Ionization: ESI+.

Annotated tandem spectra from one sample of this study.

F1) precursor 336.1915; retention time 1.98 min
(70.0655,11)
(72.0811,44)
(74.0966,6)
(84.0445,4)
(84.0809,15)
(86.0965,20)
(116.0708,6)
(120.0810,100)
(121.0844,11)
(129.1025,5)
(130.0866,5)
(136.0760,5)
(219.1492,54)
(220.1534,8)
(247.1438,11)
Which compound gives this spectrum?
Ion C17H26N3O4+, likely [M+H]+ of C17H25N3O4; structure open.
Ranked candidates for C17H25N3O4 [M+H]+: Phe-Val-Ala, CC(NC(=O)C(NC(=O)C(N)Cc1ccccc1)C(C)C)C(=O)O (0.45) | Phe-Ala-Val, CC(NC(=O)C(N)Cc1ccccc1)C(=O)NC(C(=O)O)C(C)C (0.08) | none of these (0.47)
Peaks: 70.0655 C4H8N+ | 72.0811 C4H10N+ | 74.0966 C4H12N+ | 84.0445 C4H6NO+ | 84.0809 C5H10N+ | 86.0965 C5H12N+ | 116.0708 C5H10NO2+ | 120.0810 C8H10N+ | 129.1025 C6H13N2O+ | 130.0866 C6H12NO2+ | 136.0760 C8H10NO+ | 219.1492 C13H19N2O+ | 247.1438 C14H19N2O2+

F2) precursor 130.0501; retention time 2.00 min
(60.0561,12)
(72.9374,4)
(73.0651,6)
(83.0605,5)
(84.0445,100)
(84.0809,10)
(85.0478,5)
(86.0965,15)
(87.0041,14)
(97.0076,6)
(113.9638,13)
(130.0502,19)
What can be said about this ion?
Ion formula C5H8NO3+; adduct and structure open. May be an in-source fragment.
Peaks: 84.0445 C4H6NO+ | 130.0502 C5H8NO3+ precursor

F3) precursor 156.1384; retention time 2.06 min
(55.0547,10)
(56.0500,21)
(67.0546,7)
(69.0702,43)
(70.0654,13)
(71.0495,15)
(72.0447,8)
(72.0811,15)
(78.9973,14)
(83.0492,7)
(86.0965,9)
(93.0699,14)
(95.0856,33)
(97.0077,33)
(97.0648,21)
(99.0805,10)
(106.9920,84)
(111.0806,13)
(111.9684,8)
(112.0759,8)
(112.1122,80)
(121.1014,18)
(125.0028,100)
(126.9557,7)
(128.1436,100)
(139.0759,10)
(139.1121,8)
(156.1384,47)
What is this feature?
Ion formula C9H18NO+; adduct and structure open.
Peaks: 55.0547 C4H7+ | 56.0500 C3H6N+ | 67.0546 C5H7+ | 69.0702 C5H9+ | 70.0654 C4H8N+ | 71.0495 C4H7O+ | 72.0447 C3H6NO+ | 72.0811 C4H10N+ | 83.0492 C5H7O+ | 86.0965 C5H12N+ | 93.0699 C7H9+ | 95.0856 C7H11+ | 97.0648 C6H9O+ | 99.0805 C6H11O+ | 111.0806 C7H11O+ | 112.0759 C6H10NO+ | 112.1122 C7H14N+ | 121.1014 C9H13+ | 128.1436 C8H18N+ | 139.1121 C9H15O+ | 156.1384 C9H18NO+ precursor

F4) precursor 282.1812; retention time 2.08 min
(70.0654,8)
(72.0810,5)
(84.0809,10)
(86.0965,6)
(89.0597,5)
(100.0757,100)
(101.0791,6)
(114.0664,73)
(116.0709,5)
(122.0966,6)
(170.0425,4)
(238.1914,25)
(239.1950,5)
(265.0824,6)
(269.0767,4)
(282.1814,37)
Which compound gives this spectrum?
Tentative composition C14H24N3O3+. This ion alone may not settle the call.
Peaks: 70.0654 C4H8N+ | 72.0810 C4H10N+ | 84.0809 C5H10N+ | 86.0965 C5H12N+ | 100.0757 C5H10NO+ | 114.0664 C4H8N3O+ | 122.0966 C8H12N+ | 238.1914 C13H24N3O+ | 282.1814 C14H24N3O3+ precursor

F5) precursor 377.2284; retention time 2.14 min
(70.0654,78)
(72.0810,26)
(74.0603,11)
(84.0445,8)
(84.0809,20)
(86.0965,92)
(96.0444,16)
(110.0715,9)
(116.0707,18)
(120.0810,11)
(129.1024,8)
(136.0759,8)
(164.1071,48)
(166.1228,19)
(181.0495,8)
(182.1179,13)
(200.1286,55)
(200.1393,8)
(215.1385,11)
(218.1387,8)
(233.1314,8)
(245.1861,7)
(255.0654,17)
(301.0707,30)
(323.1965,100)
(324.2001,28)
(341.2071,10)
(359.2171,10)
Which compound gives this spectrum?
Ion C17H33N2O7+, likely [M+H]+ of C17H32N2O7; structure open.
Peaks: 70.0654 C4H8N+ | 72.0810 C4H10N+ | 74.0603 C3H8NO+ | 84.0445 C4H6NO+ | 84.0809 C5H10N+ | 86.0965 C5H12N+ | 96.0444 C5H6NO+ | 116.0707 C5H10NO2+ | 120.0810 C8H10N+ | 129.1024 C6H13N2O+ | 136.0759 C8H10NO+ | 164.1071 C10H14NO+ | 166.1228 C10H16NO+ | 181.0495 C9H9O4+ | 182.1179 C10H16NO2+ | 200.1286 C10H18NO3+ | 215.1385 C10H19N2O3+ | 218.1387 C10H20NO4+ | 245.1861 C12H25N2O3+ | 323.1965 C17H27N2O4+ | 341.2071 C17H29N2O5+ | 359.2171 C17H31N2O6+
